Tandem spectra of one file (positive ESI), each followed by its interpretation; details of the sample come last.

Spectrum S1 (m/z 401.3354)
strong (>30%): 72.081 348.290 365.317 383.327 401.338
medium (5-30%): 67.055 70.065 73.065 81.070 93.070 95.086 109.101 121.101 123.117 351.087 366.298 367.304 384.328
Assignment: Fragment formulas: 383.327 C22H43N2O3+, 365.317 C22H41N2O2+, 72.081 C4H10N+. Likely formula C22H44N2O4 ([M+H]+, ion C22H45N2O4+). RT 3.8 min.

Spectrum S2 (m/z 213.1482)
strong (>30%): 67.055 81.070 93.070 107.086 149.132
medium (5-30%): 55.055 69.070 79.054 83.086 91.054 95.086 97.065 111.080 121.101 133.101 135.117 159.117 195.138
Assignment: The ion is C12H21O3+. RT 3.8 min.

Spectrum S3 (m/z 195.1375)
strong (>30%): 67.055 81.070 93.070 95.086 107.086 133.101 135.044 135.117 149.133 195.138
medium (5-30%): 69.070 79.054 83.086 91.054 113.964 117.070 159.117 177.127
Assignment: The ion is C12H19O2+. RT 3.8 min.

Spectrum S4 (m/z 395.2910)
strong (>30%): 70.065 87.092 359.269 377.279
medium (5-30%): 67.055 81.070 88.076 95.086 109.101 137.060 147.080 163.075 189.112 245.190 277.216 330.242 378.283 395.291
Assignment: Fragments: 377.279 C22H37N2O3+, 87.092 C4H11N2+, 70.065 C4H8N+. Likely formula C22H38N2O4 ([M+H]+, ion C22H39N2O4+). RT 3.8 min.

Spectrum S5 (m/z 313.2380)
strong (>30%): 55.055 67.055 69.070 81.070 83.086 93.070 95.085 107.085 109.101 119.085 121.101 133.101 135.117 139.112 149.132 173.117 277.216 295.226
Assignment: The ion is C18H33O4+. This ion alone may not settle the call. RT 3.8 min.

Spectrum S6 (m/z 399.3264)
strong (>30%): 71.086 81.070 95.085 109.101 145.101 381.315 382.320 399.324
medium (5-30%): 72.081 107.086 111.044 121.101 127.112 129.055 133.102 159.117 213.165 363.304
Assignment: Formula only (level 4): ion C27H43O2+; adduct uncertain. RT 3.8 min.

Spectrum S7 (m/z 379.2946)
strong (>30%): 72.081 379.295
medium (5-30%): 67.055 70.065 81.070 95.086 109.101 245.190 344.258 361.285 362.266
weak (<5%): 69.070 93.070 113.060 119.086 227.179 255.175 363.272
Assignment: Fragments: 362.266 C22H36NO3+, 361.285 C22H37N2O2+, 72.081 C4H10N+. Likely formula C22H38N2O3 ([M+H]+, ion C22H39N2O3+). RT 3.8 min.

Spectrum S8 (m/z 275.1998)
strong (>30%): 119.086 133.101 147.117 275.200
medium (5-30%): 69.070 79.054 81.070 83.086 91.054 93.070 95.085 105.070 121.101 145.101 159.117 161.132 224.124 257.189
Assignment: Fragment formulas: 147.117 C11H15+, 133.101 C10H13+, 119.086 C9H11+. The ion is C18H27O2+. Class: Fatty Acyls. RT 3.9 min.

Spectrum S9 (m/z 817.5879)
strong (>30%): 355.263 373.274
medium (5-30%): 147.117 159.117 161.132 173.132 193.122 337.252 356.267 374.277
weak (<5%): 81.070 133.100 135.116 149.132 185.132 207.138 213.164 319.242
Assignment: Assigned ions: 373.274 C24H37O3+, 355.263 C24H35O2+, 337.252 C24H33O+, 193.122 C12H17O2+, 161.132 C12H17+, 159.117 C12H15+. The ion is C48H81O10+. Class: Steroids and steroid derivatives. RT 3.9 min.
Chance of each structure for C24H40O5 [2M+H]+: 30% cholic acid, CC(CCC(=O)O)C1CCC2C3C(O)CC4CC(O)CCC4(C)C3CC(O)C12C | 70% none of these

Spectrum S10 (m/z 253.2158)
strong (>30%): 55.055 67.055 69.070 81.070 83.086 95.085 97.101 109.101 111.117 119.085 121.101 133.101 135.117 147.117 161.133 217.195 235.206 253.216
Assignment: The ion is C16H29O2+. Class: Fatty Acyls. RT 3.9 min.

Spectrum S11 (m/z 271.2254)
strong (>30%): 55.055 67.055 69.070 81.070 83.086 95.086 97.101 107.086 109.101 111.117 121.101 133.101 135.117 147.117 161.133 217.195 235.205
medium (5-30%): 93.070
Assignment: Level 3: related to the [M+H]+ ion of 16-hydroxypalmitic acid, O=C(O)CCCCCCCCCCCCCCCO, with -H2 (-2.0157 Da). Likely C16H30O3, observed as [M+H]+. Probably two fewer hydrogens (one more ring or double bond); the site is not known. The scaffold is a hypothesis. RT 3.9 min.

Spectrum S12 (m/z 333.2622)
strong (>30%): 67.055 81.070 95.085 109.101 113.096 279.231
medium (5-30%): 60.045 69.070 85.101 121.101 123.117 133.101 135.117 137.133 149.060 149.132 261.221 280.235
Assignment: Fragments: 279.231 C18H31O2+, 95.085 C7H11+, 81.070 C6H9+, 67.055 C5H7+. Likely formula C18H36O5 ([M+H]+, ion C18H37O5+). Class: Fatty Acyls. RT 3.9 min.
Chance of each structure for C18H36O5 [M+H]+: 5% CCCCCC(O)C(O)CC(O)CCCCCCCCC(=O)O (in silico) | 4% 9,10,13-trihydroxystearic acid, CCCCCC(O)CCC(O)C(O)CCCCCCCC(=O)O | 3% 9,12,13-trihydroxyoctadecanoic acid, CCCCCC(O)C(O)CCC(O)CCCCCCCC(=O)O (in silico) | 88% none of these

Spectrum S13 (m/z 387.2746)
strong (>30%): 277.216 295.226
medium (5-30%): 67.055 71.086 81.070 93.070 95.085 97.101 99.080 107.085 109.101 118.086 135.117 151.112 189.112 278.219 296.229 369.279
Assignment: Likely formula C21H38O6 ([M+H]+, ion C21H39O6+). RT 4.0 min.

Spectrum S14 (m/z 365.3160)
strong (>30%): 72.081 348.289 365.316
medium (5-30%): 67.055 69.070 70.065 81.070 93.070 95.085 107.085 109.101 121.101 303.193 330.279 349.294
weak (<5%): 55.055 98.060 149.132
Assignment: The ion is C22H41N2O2+. RT 4.0 min.

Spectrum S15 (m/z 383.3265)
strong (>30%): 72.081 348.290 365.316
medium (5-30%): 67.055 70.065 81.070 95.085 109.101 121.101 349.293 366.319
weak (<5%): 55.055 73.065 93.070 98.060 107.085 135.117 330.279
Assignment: Likely formula C22H42N2O3 ([M+H]+, ion C22H43N2O3+). RT 4.0 min.

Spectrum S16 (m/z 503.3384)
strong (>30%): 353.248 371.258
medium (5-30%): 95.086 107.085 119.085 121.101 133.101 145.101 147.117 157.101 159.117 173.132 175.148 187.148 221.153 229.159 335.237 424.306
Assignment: The ion is C30H47O6+. RT 4.0 min.

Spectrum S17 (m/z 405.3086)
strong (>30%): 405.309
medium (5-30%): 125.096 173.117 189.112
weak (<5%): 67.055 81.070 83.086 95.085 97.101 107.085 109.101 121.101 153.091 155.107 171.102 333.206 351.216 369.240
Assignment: Likely formula C22H42N2O3 ([M+Na]+, ion C22H42N2NaO3+). This ion alone may not settle the call. RT 4.0 min.

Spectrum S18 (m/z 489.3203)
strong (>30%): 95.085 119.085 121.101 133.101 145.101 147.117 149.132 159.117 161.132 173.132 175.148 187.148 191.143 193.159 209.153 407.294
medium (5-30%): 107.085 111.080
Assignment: Fragments: 191.143 C13H19O+, 175.148 C13H19+. Likely formula C29H44O6 ([M+H]+, ion C29H45O6+). RT 4.0 min.
Chance of each structure for C29H44O6 [M+H]+: 16% CC1(C)CCC2(C(=O)O)CCC3=C(CCC4C3(C)CCC3C4(C)CC(O)C(O)C3(C)C(=O)O)C2C1 | 84% none of these

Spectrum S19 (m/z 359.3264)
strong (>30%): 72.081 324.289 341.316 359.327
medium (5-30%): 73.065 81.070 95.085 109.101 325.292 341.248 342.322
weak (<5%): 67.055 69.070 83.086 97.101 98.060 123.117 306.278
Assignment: Likely formula C20H42N2O3 ([M+H]+, ion C20H43N2O3+). RT 4.0 min.
Chance of each structure for C20H42N2O3 [M+H]+: 9% NCCCCNC(=O)CCCCCCCCC(O)CCCCCCO (in silico) | 7% NCCCCNC(=O)CCCCCCCC(O)CCCCCCCO (in silico) | 84% none of these

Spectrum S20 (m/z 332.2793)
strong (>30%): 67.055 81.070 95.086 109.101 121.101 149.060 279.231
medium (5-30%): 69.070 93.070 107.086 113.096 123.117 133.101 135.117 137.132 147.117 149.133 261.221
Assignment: Likely formula C18H34O4 ([M+NH4]+, ion C18H38NO4+). RT 4.0 min.

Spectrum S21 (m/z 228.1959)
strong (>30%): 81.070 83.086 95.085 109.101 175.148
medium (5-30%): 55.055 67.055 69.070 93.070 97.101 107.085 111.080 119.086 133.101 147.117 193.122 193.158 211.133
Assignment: The ion is C13H26NO2+. Class: Fatty Acyls. RT 4.1 min.

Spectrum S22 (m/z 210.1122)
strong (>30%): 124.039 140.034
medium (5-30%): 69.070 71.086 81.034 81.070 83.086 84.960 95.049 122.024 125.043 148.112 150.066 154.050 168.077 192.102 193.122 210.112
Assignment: Likely formula C11H15NO3 ([M+H]+, ion C11H16NO3+). RT 4.1 min.

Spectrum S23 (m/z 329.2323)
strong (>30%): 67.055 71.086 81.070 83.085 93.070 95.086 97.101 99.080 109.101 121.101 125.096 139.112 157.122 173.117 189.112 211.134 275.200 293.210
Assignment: Likely formula C18H32O5 ([M+H]+, ion C18H33O5+). RT 4.1 min.

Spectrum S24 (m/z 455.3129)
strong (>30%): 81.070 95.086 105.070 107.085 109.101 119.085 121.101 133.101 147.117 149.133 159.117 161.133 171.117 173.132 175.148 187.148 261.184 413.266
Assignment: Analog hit: Asiatic Acid | CC1CCC2(C(=O)O)CCC3(C)C(=CCC4C5(C)CC(O)C(O)C(C)(CO)C5CCC43C)C2C1C | [M+H-H2O]+ | delta -16.0313 | -CH4. Ion formula C29H43O4+. The link is tentative. RT 4.1 min.

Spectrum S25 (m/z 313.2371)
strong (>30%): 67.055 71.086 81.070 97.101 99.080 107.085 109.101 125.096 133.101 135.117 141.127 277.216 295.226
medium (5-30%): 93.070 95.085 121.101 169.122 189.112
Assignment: Main product ions: 295.226 C18H31O3+, 277.216 C18H29O2+. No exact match. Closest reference: FA 18:2;O ([M+H]+ 297.2424), shifted by +15.9949 (+O). So [M+H]+ of C18H32O4. The link is tentative. RT 4.1 min.

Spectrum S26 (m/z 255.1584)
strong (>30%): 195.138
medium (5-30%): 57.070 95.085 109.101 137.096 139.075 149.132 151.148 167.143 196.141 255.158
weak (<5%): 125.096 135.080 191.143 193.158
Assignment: The ion is C14H23O4+. RT 4.2 min.

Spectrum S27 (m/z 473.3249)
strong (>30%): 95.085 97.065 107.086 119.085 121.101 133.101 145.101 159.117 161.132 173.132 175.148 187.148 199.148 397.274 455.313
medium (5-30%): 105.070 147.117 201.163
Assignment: Assigned ions: 455.313 C29H43O4+, 199.148 C15H19+, 173.132 C13H17+, 161.132 C12H17+, 159.117 C12H15+, 97.065 C6H9O+. The ion is C29H45O5+. RT 4.2 min.

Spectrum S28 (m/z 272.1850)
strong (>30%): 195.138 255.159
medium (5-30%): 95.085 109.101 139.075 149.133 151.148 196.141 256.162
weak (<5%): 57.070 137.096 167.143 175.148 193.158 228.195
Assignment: The ion is C14H26NO4+. RT 4.2 min.

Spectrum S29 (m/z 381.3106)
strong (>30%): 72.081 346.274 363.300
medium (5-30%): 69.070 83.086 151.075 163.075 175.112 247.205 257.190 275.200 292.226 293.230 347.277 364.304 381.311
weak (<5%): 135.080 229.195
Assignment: The ion is C22H41N2O3+. RT 4.2 min.

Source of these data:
Species: Mus musculus
MS platform: Q Exactive
Run details: material: feces; strain: C57BL/6N; method: C18 UHPLC, Q Exactive, positive mode
Data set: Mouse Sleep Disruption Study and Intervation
Keywords: Sleep Disruption
MassIVE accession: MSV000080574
